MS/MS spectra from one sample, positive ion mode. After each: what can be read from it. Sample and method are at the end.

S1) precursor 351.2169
81.0701 19 C6H9+
95.0856 23 C7H11+
107.0856 22 C8H11+
109.1012 36 C8H13+
119.0855 14 C9H11+
121.1013 19
133.1013 15 C10H13+
145.1013 18 C11H13+
147.1169 22 C11H15+
159.1169 17 C12H15+
171.1169 16 C13H15+
182.1176 55
227.1795 17 C17H23+
251.1795 20 C19H23+
257.1899 31 C18H25O+ (loss of C2H6O4)
269.1897 62 C19H25O+ (loss of CH6O4)
287.2000 59 C19H27O2+ (loss of CH2O2 + H2O)
288.2033 16
303.1952 68 C19H27O3+ (loss of CH4O2)
304.1984 29
305.2104 81 C19H29O3+ (loss of CH2O2)
306.2138 18
307.2011 29
315.1946 30 C20H27O3+ (loss of 2 H2O)
315.2313 16
333.2057 94 C20H29O4+ (loss of H2O)
334.2092 24
351.2161 100 C20H31O5+ precursor
What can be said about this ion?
The ion is C20H31O5+. tR 3.5 min.

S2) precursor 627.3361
70.0655 35 C4H8N+
72.0812 12 C4H10N+
73.0288 6 C3H5O2+
83.0857 6 C6H11+
86.0966 43 C5H12N+
89.0597 9
126.0916 9 C7H12NO+
136.0757 18 C8H10NO+
150.0912 7 C9H12NO+
166.0866 11 C9H12NO2+
168.1018 10 C9H14NO2+
180.1021 39 C10H14NO2+
181.0978 6 C9H13N2O2+
289.1546 6 C16H21N2O3+
292.1185 7 C15H18NO5+
299.1381 7 C17H19N2O3+
301.1539 9 C17H21N2O3+
303.1696 12 C17H23N2O3+
329.1830 10 C14H25N4O5+
330.1874 7
359.1607 14 C19H23N2O5+
377.1710 100 C19H25N2O6+
378.1740 20
466.2341 15 C26H32N3O5+
484.2462 12
502.2547 40 C26H36N3O7+
503.2571 16
591.3131 6
What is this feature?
Likely formula C33H46N4O8 ([M+H]+, ion C33H47N4O8+). tR 3.5 min.

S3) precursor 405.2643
81.0701 23 C6H9+
93.0700 22 C7H9+
95.0856 31 C7H11+
105.0699 16 C8H9+
107.0856 21 C8H11+
109.1011 15 C8H13+
119.0855 21 C9H11+
121.1012 24
131.0856 18 C10H11+
133.1012 21 C10H13+
145.1012 26 C11H13+
147.1171 25 C11H15+
157.1013 23 C12H13+
159.1170 28 C12H15+
173.0962 16 C12H13O+
175.1121 22 C12H15O+
199.1487 15 C15H19+
209.1331 16
327.2315 23
333.2215 26 C24H29O+ (loss of H8O4)
351.2322 82 C24H31O2+ (loss of 3 H2O)
352.2350 21
363.2528 19
369.2426 100
370.2459 25
387.2530 94
388.2572 24
405.2659 65 C24H37O5+ precursor
Identity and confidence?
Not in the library, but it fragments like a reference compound (CC(CCC(=O)O)C1CCC2C3C(=O)CC4CC(=O)CCC4(C)C3CCC12C) offset by +15.9949 = +O. Ion C24H37O5+, neutral C24H36O5. The formula is firmer than the structure. tR 3.5 min.

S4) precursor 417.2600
81.0701 30 C6H9+
93.0700 23 C7H9+
95.0856 41 C7H11+
105.0700 21 C8H9+
107.0856 44 C8H11+
109.1012 38 C8H13+
119.0858 26 C9H11+
121.1012 28
133.1013 24 C10H13+
145.1013 28 C11H13+
147.1169 23 C11H15+
157.1012 23 C12H13+
159.1169 33 C12H15+
171.1173 20 C13H15+
173.1325 24 C13H17+
185.1325 19 C14H17+
197.1325 20 C15H17+
201.1637 31 C15H21+
209.1332 25 C16H17+
317.2095 20 C20H29O3+
335.2371 19 C24H31O+ (loss of CH6O4)
353.2479 33 C24H33O2+ (loss of CH2O2 + H2O)
363.2321 37 C25H31O2+ (loss of 3 H2O)
381.2422 100 C25H33O3+ (loss of 2 H2O)
382.2454 32
399.2529 85 C25H35O4+ (loss of H2O)
400.2557 28
417.2638 60 C25H37O5+ precursor
What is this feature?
The ion is C25H37O5+. tR 3.5 min.

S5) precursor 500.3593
81.0701 11 C6H9+
93.0699 7 C7H9+
95.0856 12 C7H11+
107.0856 10 C8H11+
109.1013 10 C8H13+
113.0962 11 C7H13O+
119.0855 7 C9H11+
121.1012 11
123.1167 7 C9H15+
126.0220 22
133.1013 10 C10H13+
135.1169 9 C10H15+
145.1011 12 C11H13+
147.1171 8 C11H15+
157.1012 7 C12H13+
159.1170 11 C12H15+
161.1327 12 C12H17+
175.1482 7 C13H19+
201.1634 7 C15H21+
211.1484 7 C16H19+
253.1951 17 C19H25+
365.2841 9 C26H37O+
411.2895 73 C27H39O3+ (loss of H11NO4)
412.2929 26
429.3001 100 C27H41O4+ (loss of H9NO3)
430.3036 34
447.3070 15
464.2832 20
Best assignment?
Likely formula C27H46O7 ([M+NH4]+, ion C27H50NO7+). Class: Steroids and steroid derivatives. tR 3.5 min.

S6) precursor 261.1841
81.0701 19 C6H9+
83.0857 6 C6H11+
93.0700 4 C7H9+
95.0856 6 C7H11+
99.0442 6 C5H7O2+
105.0700 7 C8H9+
107.0857 7 C8H11+
119.0856 6 C9H11+
121.1013 8
133.1012 19 C10H13+
145.1013 11 C11H13+
147.0806 4 C10H11O+
147.1169 7 C11H15+
149.1327 5 C11H17+
151.1118 4 C10H15O+
159.1170 36 C12H15+
160.1203 5
173.1328 7 C13H17+ (loss of C4H8O2)
179.1067 5 C11H15O2+ (loss of C6H10)
199.1119 4 C14H15O+ (loss of C3H10O)
205.1226 5 C13H17O2+ (loss of C4H8)
215.1439 8 C15H19O+ (loss of C2H6O)
215.1797 100 C16H23+ (loss of CH2O2)
216.1831 20
225.1640 6 C17H21+ (loss of 2 H2O)
243.1377 14
243.1743 12 C17H23O+ (loss of H2O)
261.1845 40 C17H25O2+ precursor
Annotation?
Likely formula C17H24O2 ([M+H]+, ion C17H25O2+). tR 3.5 min.

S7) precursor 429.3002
69.0702 15
81.0701 38 C6H9+
93.0700 19 C7H9+
95.0856 28 C7H11+
99.0805 37
105.0700 16 C8H9+
107.0855 28 C8H11+
109.1013 29 C8H13+
113.0961 26
119.0856 17 C9H11+
121.1013 18
123.1168 14 C9H15+
133.1012 13 C10H13+
145.1013 21 C11H13+
147.1170 20 C11H15+
157.1013 18 C12H13+
159.1170 24 C12H15+
165.1275 21
171.1168 12 C13H15+
173.1325 12 C13H17+
197.1328 11 C15H17+
211.1484 13 C16H19+
253.1951 18 C19H25+
365.2840 17 C26H37O+ (loss of CH2O2 + H2O)
393.2772 14 C27H37O2+ (loss of 2 H2O)
411.2892 80 C27H39O3+ (loss of H2O)
412.2928 30
429.3013 100 C27H41O4+ precursor
Identity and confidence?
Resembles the [M+H-H2O]+ spectrum of Gitoxigenin (CC12CCC(O)CC1CCC1C2CCC2(C)C(C3=CC(=O)OC3)C(O)CC12O, m/z 373.2373); the precursor differs by +C4H8. Ion formula C27H41O4+. The link is tentative. Possibly an in-source product of S5. tR 3.5 min.

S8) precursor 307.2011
83.0857 4 C6H11+
122.0965 32 C8H12N+
126.0914 7 C7H12NO+
164.1072 10 C10H14NO+
182.1177 100 C10H16NO2+
183.1211 11
247.1805 18 C15H23N2O+ (loss of C2H4O2)
248.1836 3
307.2013 11 C17H27N2O3+ precursor
Annotation?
Best ion formula, uncertain: C17H27N2O3+. tR 3.5 min.

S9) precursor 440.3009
81.0702 30 C6H9+
93.0700 29 C7H9+
95.0857 41 C7H11+
101.0598 27 C5H9O2+
105.0700 24 C8H9+
107.0856 38 C8H11+
109.1014 30 C8H13+
121.1013 35
131.0854 29 C10H11+
133.1012 82 C10H13+
135.1168 28 C10H15+
143.0856 27 C11H11+
145.1013 59 C11H13+
147.1170 35 C11H15+
151.1120 73 C10H15O+
157.1014 28 C12H13+
159.1171 50 C12H15+
163.1119 31 C11H15O+
171.1168 24 C13H15+
173.1325 27 C13H17+
197.1326 24 C15H17+
251.1798 25
291.2108 37 C22H27+
333.2217 25
351.2320 77 C24H31O2+ (loss of H11NO4)
369.2429 100 C24H33O3+ (loss of H9NO3)
370.2457 28
387.2534 78 C24H35O4+ (loss of 2 H2O + NH3)
What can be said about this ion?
Likely formula C24H38O6 ([M+NH4]+, ion C24H42NO6+). tR 3.6 min.
Possible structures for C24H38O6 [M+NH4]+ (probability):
CC(CCC(=O)O)C1CCC2C3C(O)CC4CC(O)CCC4(C)C3CC(=O)OC12C: 0.18
CC(CCC(=O)O)C1CCC2C3C(O)C(=O)C4CC(O)CCC4(C)C3CC(O)C12C: 0.06
CC(CCC(=O)O)C1CCC2C3C(O)CC4CC(O)CCC4(C)C3C(=O)C(O)C12C: 0.05
CC(CCC(=O)O)C1CCC2C3C(O)CC4CC(O)CCC4(C)C3(O)CC(=O)C12C: 0.03
CC(C(O)CC(=O)O)C1CCC2C3C(=O)C(O)C4CC(O)CCC4(C)C3CCC12C (in silico): 0.03
not listed: 0.65

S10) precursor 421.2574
81.0701 12 C6H9+
85.0650 12
93.0700 17 C7H9+
95.0856 17 C7H11+
101.0598 19
105.0700 12 C8H9+
107.0856 14 C8H11+
109.1012 11 C8H13+
121.1013 11
143.0857 11 C11H11+
145.1013 12 C11H13+
157.1014 13 C12H13+
159.1170 12 C12H15+
171.1169 26 C13H15+
183.1169 12 C14H15+
185.1328 11 C14H17+
197.1326 13 C15H17+
321.2203 11 C23H29O+
325.2153 15 C22H29O2+ (loss of C2H8O4)
339.2322 27 C23H31O2+ (loss of CH6O4)
349.2163 21
367.2270 47 C24H31O3+ (loss of 3 H2O)
368.2307 14
385.2375 57 C24H33O4+ (loss of 2 H2O)
386.2410 18
403.2482 100 C24H35O5+ (loss of H2O)
404.2514 38
421.2608 10 C24H37O6+ precursor
Identity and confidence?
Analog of Digitoxigenin (CC12CCC(O)CC1CCC1C2CCC2(C)C(C3=CC(=O)OC3)CCC12O); mass difference +46.0055, +CH2O2. Formula C24H36O6, [M+H]+. Treat the relationship as a lead only. tR 3.6 min.

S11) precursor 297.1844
95.0492 3
111.0442 8 C6H7O2+
113.0598 6 C6H9O2+
125.0598 4 C7H9O2+
131.0855 3
143.0857 5 C11H11+
147.1169 7 C11H15+
167.0858 7 C13H11+
169.1012 4
173.1327 17 C13H17+
181.1012 6 C14H13+
187.1483 5 C14H19+
197.1326 5 C15H17+
209.1326 100 C16H17+ (loss of C4H8O2)
210.1360 19
211.1482 3
237.1276 8 C17H17O+ (loss of C3H8O)
251.1794 82 C19H23+ (loss of CH2O2)
252.1828 19
279.1738 4 C20H23O+ (loss of H2O)
297.1845 55 C20H25O2+ precursor
Identity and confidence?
Likely formula C20H24O2 ([M+H]+, ion C20H25O2+). tR 3.6 min.
Possible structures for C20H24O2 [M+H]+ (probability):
CC(C)c1ccc2c(c1)CCC1C3=C(CCC21C)C(=O)OC3: 0.44
not listed: 0.56

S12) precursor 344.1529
81.0701 9 C6H9+
99.0441 10 C5H7O2+
105.0699 9 C8H9+
107.0856 10 C8H11+
119.0856 10 C9H11+
121.1012 14
133.1012 12 C10H13+
135.1168 10 C10H15+
145.1013 12 C11H13+
147.1169 19 C11H15+
159.1170 32 C12H15+
161.1326 19 C12H17+
173.1325 13 C13H17+
201.1273 11 C14H17O+
213.0581 40 C10H13O3S+
229.1224 100 C15H17O2+
230.1257 18
247.1328 93 C15H19O3+ (loss of CH7NO2S)
248.1362 15
253.1949 52
271.2055 17
281.2260 18
299.2363 23
309.1149 9 C16H21O4S+ (loss of H2O + NH3)
309.2208 16
327.1259 63 C16H23O5S+ (loss of NH3)
327.2316 86
328.1293 13
What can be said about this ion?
Likely formula C16H22O5S ([M+NH4]+, ion C16H26NO5S+). tR 3.6 min.

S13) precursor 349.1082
81.0701 2 C6H9+
85.0649 3 C5H9O+
93.0699 2 C7H9+
95.0855 3 C7H11+
99.0441 2 C5H7O2+
107.0855 2 C8H11+
109.1010 2 C8H13+
119.0856 2 C9H11+
121.1012 2
145.1011 2 C11H13+
147.1167 2 C11H15+
171.1169 2 C13H15+
229.1222 3
239.1792 2
247.1327 4 C15H19O3+
253.1951 2
267.1742 2
269.1146 14 C15H18NaO3+ (loss of CH4O2S)
270.1183 2
271.2053 2
285.1843 7
295.2029 3
303.1946 3
313.2156 4
331.1900 8
331.2271 2
332.1932 2
349.1083 100 C16H22NaO5S+ precursor
Best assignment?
Likely formula C16H22O5S ([M+Na]+, ion C16H22NaO5S+). tR 3.6 min.

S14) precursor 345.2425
81.0701 11 C6H9+
95.0855 11 C7H11+
105.0699 13 C8H9+
107.0856 16 C8H11+
109.1012 13 C8H13+
119.0855 11 C9H11+
121.1012 18
131.0856 12 C10H11+
133.1012 16 C10H13+
135.1168 13 C10H15+
145.1012 16 C11H13+
147.1168 27 C11H15+
159.1170 43 C12H15+
161.1326 27 C12H17+
173.1325 18 C13H17+
185.1325 12 C14H17+
229.1224 30 C15H17O2+
247.1328 27 C15H19O3+ (loss of C7H14)
253.1950 69 C19H25+ (loss of C3H8O3)
254.1991 18
271.2055 21 C19H27O+ (loss of C3H6O2)
281.2261 22 C21H29+ (loss of CH2O2 + H2O)
299.2363 29 C21H31O+ (loss of CH2O2)
309.2208 18 C22H29O+ (loss of 2 H2O)
327.1263 17
327.2317 100 C22H31O2+ (loss of H2O)
328.2349 27
345.2426 29 C22H33O3+ precursor
Which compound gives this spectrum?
The ion is C22H33O3+. tR 3.6 min.

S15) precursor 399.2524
81.0702 13 C6H9+
85.0650 7 C5H9O+
93.0700 7 C7H9+
95.0856 11 C7H11+
101.0598 7 C5H9O2+
105.0699 8 C8H9+
107.0856 24 C8H11+
109.1013 10 C8H13+
119.0855 7 C9H11+
121.1013 12
133.1012 7 C10H13+
135.0804 8 C9H11O+
145.1012 13 C11H13+
147.1171 7 C11H15+
159.1171 10 C12H15+
161.1327 7 C12H17+
173.0965 8 C12H13O+
227.1433 11 C16H19O+
255.1378 12 C17H19O2+
273.1485 45 C17H21O3+
274.1512 8
299.1999 8 C20H27O2+
327.2330 10 C22H31O2+ (loss of C3H4O2)
353.2481 16 C24H33O2+ (loss of CH2O2)
363.2305 15 C25H31O2+ (loss of 2 H2O)
381.2427 41 C25H33O3+ (loss of H2O)
382.2464 13
399.2533 100 C25H35O4+ precursor
What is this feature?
The ion is C25H35O4+. Class: Prenol lipids. tR 3.6 min.

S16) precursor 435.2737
81.0701 23 C6H9+
85.0650 27
93.0700 22 C7H9+
95.0856 34 C7H11+
101.0597 22
105.0699 22 C8H9+
107.0856 39 C8H11+
109.1013 22 C8H13+
119.0856 30 C9H11+
121.1013 24
133.1012 22 C10H13+
145.1012 22 C11H13+
157.1013 23 C12H13+
159.1168 25 C12H15+
171.1169 19 C13H15+
185.1325 24 C14H17+
197.1324 25 C15H17+
211.1484 19 C16H19+
213.1642 20
253.1947 19
339.2322 22 C23H31O2+ (loss of C2H8O4)
353.2478 38 C24H33O2+ (loss of CH6O4)
363.2314 32 C25H31O2+ (loss of H8O4)
381.2425 64 C25H33O3+ (loss of 3 H2O)
382.2455 21
399.2531 100 C25H35O4+ (loss of 2 H2O)
400.2555 29
417.2633 59 C25H37O5+ (loss of H2O)
Which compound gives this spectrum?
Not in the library, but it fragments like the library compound (CC(CCC(=O)O)C1CCC2C3C(=O)C(O)C4CC(O)CCC4(C)C3CCC12C) offset by +27.9949 = +CO. Ion C25H39O6+, neutral C25H38O6. Treat the relationship as a lead only. tR 3.6 min.

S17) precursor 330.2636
55.0547 3 C4H7+
58.0657 12 C3H8N+
69.0703 5 C5H9+
81.0702 5 C6H9+
83.0857 5 C6H11+
93.0700 4 C7H9+
95.0855 6 C7H11+
104.0707 22 C4H10NO2+
107.0855 5 C8H11+
109.1012 5 C8H13+
121.1013 5
133.1013 3 C10H13+
143.0857 4 C11H11+
145.1013 3 C11H13+
147.0806 3 C10H11O+
147.1170 4 C11H15+
157.1014 3 C12H13+
163.0757 4 C10H11O2+
171.1170 4 C13H15+
189.0913 4
203.1066 4
239.1795 5
267.1742 14
285.1846 18
312.2528 35 C18H34NO3+ (loss of H2O)
313.1792 8
313.2556 9
330.2638 100 C18H36NO4+ precursor
What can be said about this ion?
The ion is C18H36NO4+. tR 3.7 min.

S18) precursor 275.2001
81.0701 21 C6H9+
93.0700 10 C7H9+
95.0856 100 C7H11+
96.0891 7
105.0699 9 C8H9+
107.0492 25 C7H7O+
107.0856 32 C8H11+
109.1013 36 C8H13+
119.0858 8 C9H11+
121.0648 11 C8H9O+
121.1013 69
122.1045 7
133.0649 20 C9H9O+
133.1013 8 C10H13+
135.1168 8 C10H15+
139.1119 9 C9H15O+
147.0805 85 C10H11O+
147.1168 11 C11H15+
148.0838 11
159.0808 19 C11H11O+
167.1068 10 C10H15O2+
173.1329 9 C13H17+
228.1471 9
229.1595 32 C16H21O+ (loss of C2H6O)
229.1950 37 C17H25+ (loss of CH2O2)
230.1982 9
257.1891 8 C18H25O+ (loss of H2O)
275.2003 25 C18H27O2+ precursor
Which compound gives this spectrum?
The ion is C18H27O2+. tR 3.7 min.

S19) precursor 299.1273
107.0492 81 C7H7O+ (*Cc1cccc(O)c1)
108.0522 6
121.0648 4 C8H9O+
133.0648 100 C9H9O+
134.0681 10
145.0649 11 C10H9O+
149.0598 9 C9H9O2+
159.0807 4 C11H11O+
235.1119 4 C17H15O+ (loss of CH2O2 + H2O)
245.0961 7 C18H13O+ (loss of 3 H2O)
263.1065 18 C18H15O2+ (loss of 2 H2O)
264.1099 4
281.1169 11 C18H17O3+ (loss of H2O)
299.1274 3 C18H19O4+ precursor
Which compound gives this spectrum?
C18H18O4, seen as [M+H]+. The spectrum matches Enterolactone, O=C1OCC(Cc2cccc(O)c2)C1Cc1cccc(O)c1 (MSI level 2). (Lignans, neolignans and related compounds / Furanoid lignans). tR 3.7 min.

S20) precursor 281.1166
105.0700 3
107.0492 6 C7H7O+
133.0649 100 C9H9O+
134.0682 9
149.0599 9 C9H9O2+
213.0925 3
222.0980 4
245.0961 7 C18H13O+ (loss of 2 H2O)
263.1066 17 C18H15O2+ (loss of H2O)
264.1099 3
281.1169 26 C18H17O3+ precursor
What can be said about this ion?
The ion is C18H17O3+. Class: Furanoid lignans. tR 3.7 min.
Possible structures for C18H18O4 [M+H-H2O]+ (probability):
Enterolactone, O=C1OCC(Cc2cccc(O)c2)C1Cc1cccc(O)c1: 0.30
not listed: 0.70

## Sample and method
Organism or sample type: Rattus norvegicus
Acquired on: Q Exactive
This injection: material: feces
Title: ONR RatStudy
